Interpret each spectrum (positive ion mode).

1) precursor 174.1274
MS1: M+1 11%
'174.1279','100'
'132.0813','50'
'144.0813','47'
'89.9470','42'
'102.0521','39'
Composition C12H16N+; not identified further. Confidence 0.97. It comes off at 0.2 min. Energy setting: 53.
Possible structures for C12H15N [M+H]+ (probability): 0.07 1,3,3-trimethyl-2-methylideneindole, C=C1N(C)c2ccccc2C1(C)C | 0.05 CC1(C)C2Cc3ccncc3C1C2 | 0.04 2',7-dimethylspiro[1,2-dihydroindole-3,1'-cyclopropane], Cc1cccc2c1NCC21CC1C | 0.84 something else

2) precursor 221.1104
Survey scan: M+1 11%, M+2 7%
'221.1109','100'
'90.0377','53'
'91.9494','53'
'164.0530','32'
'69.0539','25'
Xylazine, Cc1cccc(C)c1NC1=NCCCS1; C12H16N2S, [M+H]+. No standard was run. Class: Benzene and substituted derivatives. Confidence 0.96. It comes off at 0.2 min. Energy setting: 53.
Possible structures for C12H16N2S [M+H]+ (probability): 0.96 Xylazine, Cc1cccc(C)c1NC1=NCCCS1 | 0.04 something else

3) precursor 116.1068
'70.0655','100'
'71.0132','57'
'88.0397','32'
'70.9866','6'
Composition C6H14NO+; not identified further. Confidence 1.00. It comes off at 0.4 min. Energy setting: 53.

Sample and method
Source: Rattus norvegicus
Acquired on: Thermo Q Exactive Orbitrap
Material: serum
Treatment: vehicle (saline)
Health: control (group housed)
Time: 3 weeks treatment
This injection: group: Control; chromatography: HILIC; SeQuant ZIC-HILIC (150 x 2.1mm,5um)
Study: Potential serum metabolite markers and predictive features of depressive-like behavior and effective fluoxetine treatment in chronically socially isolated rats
